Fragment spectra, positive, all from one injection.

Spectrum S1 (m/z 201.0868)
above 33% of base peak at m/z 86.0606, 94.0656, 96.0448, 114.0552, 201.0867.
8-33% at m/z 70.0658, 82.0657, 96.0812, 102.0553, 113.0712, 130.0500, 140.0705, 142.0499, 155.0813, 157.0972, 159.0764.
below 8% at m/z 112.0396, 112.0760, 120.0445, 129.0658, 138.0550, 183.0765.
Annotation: Composition C8H13N2O4+; not identified further. RT = 84 s.
Possible structures for C8H12N2O4 [M+H]+ (probability): NC(CC1CN2C(=O)CC2O1)C(=O)O: 0.16 | something else: 0.84

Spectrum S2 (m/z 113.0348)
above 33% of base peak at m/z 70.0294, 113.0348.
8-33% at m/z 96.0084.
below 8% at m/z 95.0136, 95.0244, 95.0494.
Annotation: Composition C4H5N2O2+; not identified further. Likely class: Diazines. RT = 88 s

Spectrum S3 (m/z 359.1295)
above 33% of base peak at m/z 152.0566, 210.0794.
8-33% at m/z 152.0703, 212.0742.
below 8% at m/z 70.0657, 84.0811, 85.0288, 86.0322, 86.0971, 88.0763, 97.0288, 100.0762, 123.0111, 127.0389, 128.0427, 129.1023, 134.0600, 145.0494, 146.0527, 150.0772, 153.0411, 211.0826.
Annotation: No confident match or formula. RT = 81 s

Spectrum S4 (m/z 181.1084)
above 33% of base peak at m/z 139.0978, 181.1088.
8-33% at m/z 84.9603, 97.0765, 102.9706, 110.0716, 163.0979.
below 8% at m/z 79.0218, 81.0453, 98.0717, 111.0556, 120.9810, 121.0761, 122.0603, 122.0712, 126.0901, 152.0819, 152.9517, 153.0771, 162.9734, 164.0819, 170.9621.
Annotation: Composition C8H13N4O+; not identified further. RT = 97 s

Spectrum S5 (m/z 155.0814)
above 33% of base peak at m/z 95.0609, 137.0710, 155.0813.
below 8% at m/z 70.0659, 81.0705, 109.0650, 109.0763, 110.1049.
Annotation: Likely formula C7H10N2O2 ([M+H]+, ion C7H11N2O2+). RT = 93 s

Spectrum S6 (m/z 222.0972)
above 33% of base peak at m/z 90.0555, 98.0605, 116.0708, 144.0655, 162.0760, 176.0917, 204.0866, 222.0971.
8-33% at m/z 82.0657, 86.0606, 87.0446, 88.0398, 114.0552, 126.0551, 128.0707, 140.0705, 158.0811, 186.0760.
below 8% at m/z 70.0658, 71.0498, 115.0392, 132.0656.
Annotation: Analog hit: a known compound | O=C(O)CC(NCC(O)C(O)CO)C(=O)O | [M+H]+ | delta -15.9949 | -O. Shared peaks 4, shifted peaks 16. So [M+H]+ of C8H15NO6. The link is tentative. RT = 94 s

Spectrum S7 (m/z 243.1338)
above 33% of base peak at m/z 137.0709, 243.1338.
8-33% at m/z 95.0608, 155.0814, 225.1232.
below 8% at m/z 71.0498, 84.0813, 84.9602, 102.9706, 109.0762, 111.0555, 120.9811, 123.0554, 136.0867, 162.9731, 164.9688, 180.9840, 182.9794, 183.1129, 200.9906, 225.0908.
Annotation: Composition C11H19N2O4+; not identified further. RT = 103 s

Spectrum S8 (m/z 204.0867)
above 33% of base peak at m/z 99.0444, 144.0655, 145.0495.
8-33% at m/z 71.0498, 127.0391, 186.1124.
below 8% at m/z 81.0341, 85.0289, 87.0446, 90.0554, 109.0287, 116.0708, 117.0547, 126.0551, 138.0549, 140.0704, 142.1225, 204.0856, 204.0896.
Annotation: Composition C8H14NO5+; not identified further. RT = 85 s

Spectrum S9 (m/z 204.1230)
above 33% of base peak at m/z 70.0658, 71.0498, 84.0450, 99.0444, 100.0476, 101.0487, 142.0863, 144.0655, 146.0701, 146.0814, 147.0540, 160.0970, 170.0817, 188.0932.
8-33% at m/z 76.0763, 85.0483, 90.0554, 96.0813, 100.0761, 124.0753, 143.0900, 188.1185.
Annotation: Composition C9H18NO4+; not identified further. RT = 80 s

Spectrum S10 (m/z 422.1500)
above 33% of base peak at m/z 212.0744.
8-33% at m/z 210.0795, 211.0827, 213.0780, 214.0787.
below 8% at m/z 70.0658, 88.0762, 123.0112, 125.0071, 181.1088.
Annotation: Not annotated. RT = 80 s

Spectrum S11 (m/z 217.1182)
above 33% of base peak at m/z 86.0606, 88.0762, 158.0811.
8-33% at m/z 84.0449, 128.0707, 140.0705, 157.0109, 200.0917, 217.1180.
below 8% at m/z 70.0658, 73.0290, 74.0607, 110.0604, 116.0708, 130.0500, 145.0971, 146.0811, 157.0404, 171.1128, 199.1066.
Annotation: Likely formula C9H16N2O4 ([M+H]+, ion C9H17N2O4+). Likely class: Carboxylic acids and derivatives. RT = 88 s

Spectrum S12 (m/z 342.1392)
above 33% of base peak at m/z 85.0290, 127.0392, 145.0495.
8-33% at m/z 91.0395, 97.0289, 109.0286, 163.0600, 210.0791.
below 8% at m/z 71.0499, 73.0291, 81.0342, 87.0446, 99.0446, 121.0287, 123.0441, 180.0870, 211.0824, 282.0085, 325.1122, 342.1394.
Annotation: Likely formula C12H20O10 ([M+NH4]+, ion C12H24NO10+). RT = 98 s.
Possible structures for C12H20O10 [M+NH4]+ (probability): OCC1OC(OC2(CO)OC3COC2C3O)C(O)C(O)C1O: 0.05 | OCC1OC(OC2C3COC(O3)C(O)C2O)C(O)C(O)C1O: 0.05 | OCC1OC2OC3C(OC(CO)C(O)C3O)OC2C(O)C1O: 0.04 | something else: 0.86

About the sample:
Acquired on: Q Exactive
Extract: ethyl acetate
Medium: modified MYM agar
Run type: medium control
Title: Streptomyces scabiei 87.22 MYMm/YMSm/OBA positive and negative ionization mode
